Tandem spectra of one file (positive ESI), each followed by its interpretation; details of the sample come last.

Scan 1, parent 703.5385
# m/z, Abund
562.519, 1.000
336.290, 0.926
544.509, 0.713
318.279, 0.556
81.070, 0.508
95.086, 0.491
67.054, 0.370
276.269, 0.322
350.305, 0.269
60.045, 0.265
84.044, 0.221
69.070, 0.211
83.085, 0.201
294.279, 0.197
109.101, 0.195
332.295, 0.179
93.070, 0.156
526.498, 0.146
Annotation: Likely formula C38H75N2O7P ([M+H]+, ion C38H76N2O7P+). Observed at 1080 s.
Assigned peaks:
  562.519 C36H68NO3+
  544.509 C36H66NO2+
  526.498 C36H64NO+
  350.305 C22H40NO2+
  336.290 C21H38NO2+
  332.295 C22H38NO+
  318.279 C21H36NO+
  294.279 C19H36NO+
  276.269 C19H34N+
  109.101 C8H13+
  95.086 C7H11+
  93.070 C7H9+
  84.044 C4H6NO+
  83.085 C6H11+
  81.070 C6H9+
  69.070 C5H9+
  67.054 C5H7+
  60.045 C2H6NO+

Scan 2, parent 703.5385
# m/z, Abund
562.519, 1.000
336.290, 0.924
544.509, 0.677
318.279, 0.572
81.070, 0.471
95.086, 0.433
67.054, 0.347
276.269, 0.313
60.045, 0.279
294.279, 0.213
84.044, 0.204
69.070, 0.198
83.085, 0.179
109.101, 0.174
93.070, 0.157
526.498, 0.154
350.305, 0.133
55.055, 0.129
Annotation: Likely formula C38H75N2O7P ([M+H]+, ion C38H76N2O7P+). Observed at 1079 s.
Assigned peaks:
  562.519 C36H68NO3+
  544.509 C36H66NO2+
  526.498 C36H64NO+
  350.305 C22H40NO2+
  336.290 C21H38NO2+
  318.279 C21H36NO+
  294.279 C19H36NO+
  276.269 C19H34N+
  109.101 C8H13+
  95.086 C7H11+
  93.070 C7H9+
  84.044 C4H6NO+
  83.085 C6H11+
  81.070 C6H9+
  69.070 C5H9+
  67.054 C5H7+
  60.045 C2H6NO+
  55.055 C4H7+

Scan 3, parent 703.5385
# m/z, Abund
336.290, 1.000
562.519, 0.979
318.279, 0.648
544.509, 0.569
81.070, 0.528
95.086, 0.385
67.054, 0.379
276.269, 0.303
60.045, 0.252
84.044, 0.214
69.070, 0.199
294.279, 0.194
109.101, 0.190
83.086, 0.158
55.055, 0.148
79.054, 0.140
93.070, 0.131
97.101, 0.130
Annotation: The ion is C38H76N2O7P+. Observed at 1077 s.
Assigned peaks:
  562.519 C36H68NO3+
  544.509 C36H66NO2+
  336.290 C21H38NO2+
  318.279 C21H36NO+
  294.279 C19H36NO+
  276.269 C19H34N+
  109.101 C8H13+
  97.101 C7H13+
  95.086 C7H11+
  93.070 C7H9+
  84.044 C4H6NO+
  83.086 C6H11+
  81.070 C6H9+
  79.054 C6H7+
  69.070 C5H9+
  67.054 C5H7+
  60.045 C2H6NO+
  55.055 C4H7+

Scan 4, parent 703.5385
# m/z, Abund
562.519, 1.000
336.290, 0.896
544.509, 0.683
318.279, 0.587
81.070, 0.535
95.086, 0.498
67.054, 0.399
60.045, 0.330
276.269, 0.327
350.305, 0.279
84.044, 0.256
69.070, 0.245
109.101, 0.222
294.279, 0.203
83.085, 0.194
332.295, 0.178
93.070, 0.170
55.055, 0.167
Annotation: Likely formula C38H75N2O7P ([M+H]+, ion C38H76N2O7P+). Observed at 1081 s.
Assigned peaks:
  562.519 C36H68NO3+
  544.509 C36H66NO2+
  350.305 C22H40NO2+
  336.290 C21H38NO2+
  332.295 C22H38NO+
  318.279 C21H36NO+
  294.279 C19H36NO+
  276.269 C19H34N+
  109.101 C8H13+
  95.086 C7H11+
  93.070 C7H9+
  84.044 C4H6NO+
  83.085 C6H11+
  81.070 C6H9+
  69.070 C5H9+
  67.054 C5H7+
  60.045 C2H6NO+
  55.055 C4H7+

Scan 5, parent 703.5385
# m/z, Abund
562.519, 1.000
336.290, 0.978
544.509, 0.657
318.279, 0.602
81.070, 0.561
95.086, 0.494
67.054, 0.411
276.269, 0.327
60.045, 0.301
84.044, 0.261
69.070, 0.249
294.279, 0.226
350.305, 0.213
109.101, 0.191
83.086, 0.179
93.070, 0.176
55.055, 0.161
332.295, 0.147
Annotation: Likely formula C38H75N2O7P ([M+H]+, ion C38H76N2O7P+). Observed at 1080 s.
Assigned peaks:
  562.519 C36H68NO3+
  544.509 C36H66NO2+
  350.305 C22H40NO2+
  336.290 C21H38NO2+
  332.295 C22H38NO+
  318.279 C21H36NO+
  294.279 C19H36NO+
  276.269 C19H34N+
  109.101 C8H13+
  95.086 C7H11+
  93.070 C7H9+
  84.044 C4H6NO+
  83.086 C6H11+
  81.070 C6H9+
  69.070 C5H9+
  67.054 C5H7+
  60.045 C2H6NO+
  55.055 C4H7+

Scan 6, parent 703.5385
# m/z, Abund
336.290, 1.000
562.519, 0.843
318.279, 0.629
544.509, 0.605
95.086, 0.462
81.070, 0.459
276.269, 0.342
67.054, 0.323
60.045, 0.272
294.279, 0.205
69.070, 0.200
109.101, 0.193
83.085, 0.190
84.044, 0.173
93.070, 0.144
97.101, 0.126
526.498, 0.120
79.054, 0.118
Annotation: Likely formula C38H75N2O7P ([M+H]+, ion C38H76N2O7P+). Observed at 1078 s.
Assigned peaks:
  562.519 C36H68NO3+
  544.509 C36H66NO2+
  526.498 C36H64NO+
  336.290 C21H38NO2+
  318.279 C21H36NO+
  294.279 C19H36NO+
  276.269 C19H34N+
  109.101 C8H13+
  97.101 C7H13+
  95.086 C7H11+
  93.070 C7H9+
  84.044 C4H6NO+
  83.085 C6H11+
  81.070 C6H9+
  79.054 C6H7+
  69.070 C5H9+
  67.054 C5H7+
  60.045 C2H6NO+

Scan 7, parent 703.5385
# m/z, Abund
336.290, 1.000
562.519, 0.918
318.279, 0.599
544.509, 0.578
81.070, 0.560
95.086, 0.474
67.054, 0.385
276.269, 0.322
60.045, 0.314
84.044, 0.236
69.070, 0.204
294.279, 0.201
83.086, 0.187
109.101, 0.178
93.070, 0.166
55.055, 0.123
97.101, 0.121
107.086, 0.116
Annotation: Likely formula C38H75N2O7P ([M+H]+, ion C38H76N2O7P+). Observed at 1078 s.
Assigned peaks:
  562.519 C36H68NO3+
  544.509 C36H66NO2+
  336.290 C21H38NO2+
  318.279 C21H36NO+
  294.279 C19H36NO+
  276.269 C19H34N+
  109.101 C8H13+
  107.086 C8H11+
  97.101 C7H13+
  95.086 C7H11+
  93.070 C7H9+
  84.044 C4H6NO+
  83.086 C6H11+
  81.070 C6H9+
  69.070 C5H9+
  67.054 C5H7+
  60.045 C2H6NO+
  55.055 C4H7+

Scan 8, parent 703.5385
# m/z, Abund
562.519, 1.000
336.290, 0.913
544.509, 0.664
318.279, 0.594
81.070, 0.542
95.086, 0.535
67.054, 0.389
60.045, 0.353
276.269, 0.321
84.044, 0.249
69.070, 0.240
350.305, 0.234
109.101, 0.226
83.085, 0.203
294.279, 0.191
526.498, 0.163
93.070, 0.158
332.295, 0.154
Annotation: Likely formula C38H75N2O7P ([M+H]+, ion C38H76N2O7P+). Observed at 1081 s.
Assigned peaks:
  562.519 C36H68NO3+
  544.509 C36H66NO2+
  526.498 C36H64NO+
  350.305 C22H40NO2+
  336.290 C21H38NO2+
  332.295 C22H38NO+
  318.279 C21H36NO+
  294.279 C19H36NO+
  276.269 C19H34N+
  109.101 C8H13+
  95.086 C7H11+
  93.070 C7H9+
  84.044 C4H6NO+
  83.085 C6H11+
  81.070 C6H9+
  69.070 C5H9+
  67.054 C5H7+
  60.045 C2H6NO+

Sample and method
Organism or sample type: Bacteroides thetaiotaomicron
This injection: genotype: wild type; method: positive mode, targeted PRM; strain: VPI-5482
Project: Labeled B. thetaiotaomicron sphingolipids and host systems
Keywords: Metabolomics, Microbiome
MassIVE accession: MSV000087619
